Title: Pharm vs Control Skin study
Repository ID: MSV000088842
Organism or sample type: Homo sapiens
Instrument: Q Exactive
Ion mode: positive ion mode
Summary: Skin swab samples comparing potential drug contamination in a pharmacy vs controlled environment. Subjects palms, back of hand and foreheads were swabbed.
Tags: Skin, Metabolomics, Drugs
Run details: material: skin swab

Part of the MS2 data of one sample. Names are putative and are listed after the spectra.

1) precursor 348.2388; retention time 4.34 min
55.0549 <6> C4H7+
67.0548 <5> C5H7+
69.0340 <3>
83.0858 <7> C6H11+
97.1014 <37> C7H13+
107.0859 <7> C8H11+
111.0805 <4>
125.0964 <54> C8H13O+
135.0808 <6> C9H11O+
143.1067 <12> C8H15O2+
153.0920 <5> C9H13O2+
171.1019 <35> C9H15O3+
189.1124 <100> C9H17O4+
313.2021 <15> C17H29O5+ (H2O + NH3 lost)
2) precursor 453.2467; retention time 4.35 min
81.0701 <14> C6H9+
83.0858 <14> C6H11+
93.0702 <14> C7H9+
95.0860 <18> C7H11+
97.1014 <34> C7H13+
107.0859 <30> C8H11+
121.1013 <16> C9H13+
125.0964 <41> C8H13O+
135.1170 <47> C10H15+
145.1015 <24> C11H13+
163.1120 <70> C11H15O+
189.1127 <11> C9H17O4+
227.1283 <100> C12H19O4+
453.2470 <71> precursor
3) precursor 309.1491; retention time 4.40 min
107.0493 <58> C7H7O+
131.0493 <20> C9H7O+
133.0650 <63> C9H9O+
137.0600 <87> C8H9O2+
147.0441 <22> C9H7O2+
147.0807 <26> C10H11O+
161.0600 <43> C10H9O2+
162.0678 <76> C10H10O2+•
185.0964 <23> C13H13O+
229.0861 <22> C14H13O3+ (C6H8 lost)
235.0758 <51> C16H11O2+ (C4H10O lost)
267.1021 <26> C17H15O3+ (C3H6 lost)
277.1227 <22> C19H17O2+ (CH4O lost)
309.1489 <100> precursor
4) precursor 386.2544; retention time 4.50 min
57.0705 <17> C4H9+
71.0860 <7> C5H11+
84.0447 <43> C4H6NO+
85.0286 <7> C4H5O2+
85.1014 <7> C6H13+
95.0856 <14> C7H11+
109.1014 <7> C8H13+
129.0549 <7> C6H9O3+
130.0501 <100> C5H8NO3+
158.0815 <20> C7H12NO3+
159.0656 <25> C7H11O4+
204.0870 <49> C8H14NO5+
257.2115 <67> C15H29O3+
268.2269 <10> C16H30NO2+
5) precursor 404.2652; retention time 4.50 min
57.0705 <8> C4H9+
71.0860 <6> C5H11+
81.0701 <4> C6H9+
84.0446 <27> C4H6NO+
85.1013 <4> C6H13+
95.0857 <6> C7H11+
109.1012 <6> C8H13+
130.0501 <100> C5H8NO3+
158.0815 <10> C7H12NO3+
159.0653 <14> C7H11O4+
183.1741 <4>
204.0870 <27> C8H14NO5+
257.2116 <37> C15H29O3+
268.2280 <6> C16H30NO2+
6) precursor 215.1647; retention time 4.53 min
67.0547 <11> C5H7+
71.0493 <7> C4H7O+
81.0701 <33> C6H9+
83.0858 <17> C6H11+
93.0702 <17> C7H9+
95.0856 <11> C7H11+
109.1014 <10> C8H13+
123.0806 <11>
123.1170 <100> C9H15+ (C3H8O3 lost)
133.1014 <41> C10H13+ (C2H10O3 lost)
151.0749 <8>
151.1118 <17> C10H15O+ (C2H8O2 lost)
169.1227 <8> C10H17O2+ (C2H6O lost)
187.1332 <40> C10H19O3+ (C2H4 lost)
7) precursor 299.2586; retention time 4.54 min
55.0548 <29> C4H7+
67.0547 <18> C5H7+
69.0703 <42> C5H9+
81.0702 <30> C6H9+
83.0859 <60> C6H11+
95.0856 <33> C7H11+
97.1013 <98> C7H13+
107.0856 <31> C8H11+
109.1015 <23> C8H13+
125.0964 <100> C8H13O+
133.1015 <20> C10H13+
171.1017 <27> C9H15O3+
189.1124 <72>
245.2268 <22> C18H29+ (3 H2O lost)
8) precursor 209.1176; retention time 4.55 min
79.0546 <36> C6H7+
81.0703 <39> C6H9+
83.0859 <25> C6H11+
93.0701 <100> C7H9+
95.0857 <87> C7H11+
99.0443 <26> C5H7O2+
107.0856 <60> C8H11+
119.0858 <26> C9H11+ (C3H6O3 lost)
121.0649 <25> C8H9O+ (C4H8O2 lost)
121.1014 <42> C9H13+ (C3H4O3 lost)
123.0807 <25> C8H11O+ (C4H6O2 lost)
135.1170 <95> C10H15+ (C2H2O3 lost)
145.1015 <63> C11H13+ (CH2O2 + H2O lost)
163.1119 <72> C11H15O+ (CH2O2 lost)
9) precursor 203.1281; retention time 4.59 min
67.0546 <9> C5H7+
69.0703 <34> C5H9+
79.0546 <10> C6H7+
81.0702 <38> C6H9+
93.0701 <27> C7H9+
95.0857 <16> C7H11+
97.0650 <19> C6H9O+
97.1014 <25> C7H13+
111.1171 <13> C8H15+ (C2H4O4 lost)
121.1014 <81> C9H13+ (CH6O4 lost)
139.1120 <100> C9H15O+ (CH2O2 + H2O lost)
149.0964 <9> C10H13O+ (3 H2O lost)
185.1176 <11>
203.1281 <41> precursor
10) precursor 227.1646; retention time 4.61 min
55.0548 <12> C4H7+
67.0547 <13> C5H7+
69.0703 <46> C5H9+
79.0546 <11> C6H7+
81.0702 <47> C6H9+
83.0494 <11> C5H7O+
93.0701 <33> C7H9+
95.0857 <20> C7H11+
97.0650 <20> C6H9O+
97.1014 <30> C7H13+
111.1170 <16> C8H15+
121.1014 <94> C9H13+
139.1120 <100> C9H15O+ (C4H8O2 lost)
203.1280 <30>
11) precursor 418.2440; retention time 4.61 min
55.0548 <14> C4H7+
73.0653 <2>
83.0494 <5> C5H7O+
101.0600 <20> C5H9O2+
109.1014 <3>
111.0442 <55> C6H7O2+
129.0549 <63> C6H9O3+
147.0654 <29> C6H11O4+
183.1020 <24> C10H15O3+
201.1123 <100> C10H17O4+
255.1603 <5> C14H23O4+
311.1499 <3>
329.1595 <8>
401.2174 <19> C20H33O8+ (NH3 lost)
12) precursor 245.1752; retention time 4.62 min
69.0703 <11> C5H9+
81.0702 <14> C6H9+
93.0700 <8> C7H9+
95.0857 <6> C7H11+
97.0650 <7> C6H9O+
97.1013 <10> C7H13+
107.0857 <4> C8H11+
111.1170 <5> C8H15+
121.1014 <39> C9H13+
139.1120 <63> C9H15O+
149.0963 <6> C10H13O+ (C3H12O3 lost)
167.1072 <4>
185.1176 <28> C10H17O3+ (C3H8O lost)
203.1281 <100> C10H19O4+ (C3H6 lost)
13) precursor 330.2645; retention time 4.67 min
69.0703 <8> C5H9+
81.0705 <8> C6H9+
83.0857 <10> C6H11+
90.0552 <100> C3H8NO2+
95.0856 <9> C7H11+
109.1011 <8> C8H13+
132.1020 <84> C6H14NO2+
137.0960 <9> C9H13O+
139.1124 <7> C9H15O+
162.0459 <9>
210.2340 <8>
228.1221 <12>
253.1804 <10> C15H25O3+ (C3H11NO lost)
270.2072 <16> C15H28NO3+ (C3H8O lost)
14) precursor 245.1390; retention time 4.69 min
67.0547 <14> C5H7+
69.0702 <17> C5H9+
81.0702 <21> C6H9+
83.0859 <20> C6H11+
97.1014 <70> C7H13+
107.0856 <21> C8H11+
121.1014 <38> C9H13+
125.0964 <60> C8H13O+
139.1120 <65> C9H15O+
171.1023 <16> C9H15O3+ (C3H6O2 lost)
185.1175 <25> C10H17O3+ (C2H4O2 lost)
189.1124 <40> C9H17O4+ (C3H4O lost)
203.1279 <100> C10H19O4+ (C2H2O lost)
245.1384 <38> precursor
15) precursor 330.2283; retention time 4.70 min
57.0705 <11> C4H9+
71.0859 <6> C5H11+
81.0702 <3> C6H9+
83.0858 <2> C6H11+
84.0446 <41> C4H6NO+
85.1014 <5> C6H13+
95.0856 <8> C7H11+
102.0551 <32> C4H8NO2+
109.1013 <6> C8H13+
130.0501 <100> C5H8NO3+
148.0606 <91> C5H10NO4+
183.1746 <4> C12H23O+
16) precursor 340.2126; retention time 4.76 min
57.0705 <42> C4H9+
85.0650 <62> C5H9O+
107.0856 <8> C8H11+
153.0916 <16> C9H13O2+
179.0704 <18> C10H11O3+
179.1073 <8> C11H15O2+
207.1023 <8> C12H15O3+
219.1387 <12> C14H19O2+
221.1176 <100> C13H17O3+
259.1698 <46> C17H23O2+ (CH7NO3 lost)
277.1808 <11> C17H25O3+ (CH5NO2 lost)
287.1645 <97> C18H23O3+ (2 H2O + NH3 lost)
305.1750 <69> C18H25O4+ (H2O + NH3 lost)
323.1855 <46> C18H27O5+ (NH3 lost)
17) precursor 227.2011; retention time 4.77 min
69.0703 <51> C5H9+
81.0703 <33> C6H9+
93.0700 <29> C7H9+
95.0857 <61> C7H11+
97.1014 <39> C7H13+
107.0857 <36> C8H11+
109.1015 <100> C8H13+
121.1014 <60> C9H13+
123.0804 <38> C8H11O+
125.0965 <35> C8H13O+
135.1171 <35>
149.1327 <46> C11H17+ (C3H10O2 lost)
151.1486 <45> C11H19+ (C3H8O2 lost)
191.1796 <33> C14H23+ (2 H2O lost)
18) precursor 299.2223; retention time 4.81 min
67.0547 <6>
71.0860 <16>
81.0702 <4> C6H9+
93.0699 <5> C7H9+
95.0493 <5> C6H7O+
95.0857 <8> C7H11+
99.0806 <14> C6H11O+
107.0857 <4> C8H11+
109.1014 <7> C8H13+
137.0965 <7> C9H13O+
151.1120 <22> C10H15O+
155.1069 <4> C9H15O2+
263.2009 <48> C17H27O2+ (2 H2O lost)
281.2115 <100> C17H29O3+ (H2O lost)
19) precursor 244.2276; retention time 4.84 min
57.0705 <11> C4H9+
62.0606 <100> C2H8NO+
64.0450 <7>
71.0859 <15> C5H11+
81.0701 <10> C6H9+
95.0855 <10> C7H11+
99.0803 <11>
227.2004 <16> C14H27O2+ (NH3 lost)
244.2264 <12> precursor
20) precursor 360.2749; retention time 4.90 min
60.0450 <39> C2H6NO+
77.8703 <3>
88.0395 <11> C3H6NO2+
95.0858 <3>
97.1012 <3>
106.0501 <100> C3H8NO3+
109.1014 <6> C8H13+
125.0964 <4>
133.1010 <5> C10H13+
151.1123 <3>
155.1068 <5> C9H15O2+
314.2690 <3>
325.2028 <4>
360.2723 <3> precursor

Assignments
1 (348.2388): C17H34NO6+; most likely C17H30O6 as [M+NH4]+. No structure assigned. Likely class: Fatty Acyls.
2 (453.2467): The ion is C22H38NaO8+. This ion alone may not settle the call.
3 (309.1491): The ion is C20H21O3+.
4 (386.2544): The ion is C20H36NO6+. Likely class: Carboxylic acids and derivatives.
5 (404.2652): C20H38NO7+; most likely C20H37NO7 as [M+H]+. No structure assigned. Likely class: Carboxylic acids and derivatives.
6 (215.1647): C12H23O3+; most likely C12H22O3 as [M+H]+. No structure assigned. Likely class: Fatty Acyls.
Candidates for C12H22O3 [M+H]+, with the chance of each: ethyl 9-oxodecanoate, CCOC(=O)CCCCCCCC(C)=O, p=43% | something else, p=57%
7 (299.2586): The ion is C18H35O3+.
8 (209.1176): The ion is C12H17O3+.
9 (203.1281): [M+H]+, C10H18O4, O=C(O)CCCCCCCCC(=O)O, Sebacic acid [level 2] Shorthand FA 10:1;O2. Belongs to Fatty Acyls. Possibly an in-source product of 12.
10 (227.1646): The ion is C13H23O3+.
11 (418.2440): [M+NH4]+ of C20H32O8. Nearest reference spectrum (AA-BD)2 cylic, O=C1CCCCC(=O)OCCCCOC(=O)CCCCC(=O)OCCCCO1; the fit is partial, so an isomer is as likely.
12 (245.1752): C13H25O4+; most likely C13H24O4 as [M+H]+. No structure assigned. Likely class: Fatty Acyls.
13 (330.2645): C18H36NO4+; most likely C18H35NO4 as [M+H]+. No structure assigned.
14 (245.1390): The ion is C12H21O5+. This ion alone may not settle the call.
15 (330.2283): Level 2: glutamate dodecanoic acid | C17H31NO5 | [M+H]+ | CCCCCCCCCCCC(=O)NC(CCC(=O)O)C(=O)O Chain isomers are possible.
16 (340.2126): C18H30NO5+; most likely C18H26O5 as [M+NH4]+. No structure assigned.
17 (227.2011): C14H27O2+; most likely C14H26O2 as [M+H]+. No structure assigned.
18 (299.2223): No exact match. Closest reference: FA 18:2;O ([M+H]+ 297.2424), shifted by +1.9793 (+O -CH2). Likely C17H30O4, observed as [M+H]+. The link is tentative.
19 (244.2276): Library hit: N-lauroylethanolamine; C14H29NO2; [M+H]+; C(CCCCCCC)CCCC(=O)NCCO. Branching and double-bond position are not determined by this spectrum. (Organic nitrogen compounds / Organonitrogen compounds)
20 (360.2749): C19H38NO5+; most likely C19H37NO5 as [M+H]+. No structure assigned. Likely class: Carboxylic acids and derivatives.
Candidates for C19H37NO5 [M+H]+, with the chance of each: O=C(CCCCCCCCCCCCCCCO)NC(CO)C(=O)O (in silico), p=10% | 3-hydroxyhexadecanoyl serine, CCCCCCCCCCCCCC(O)CC(=O)NC(CO)C(=O)O (in silico), p=4% | something else, p=86%
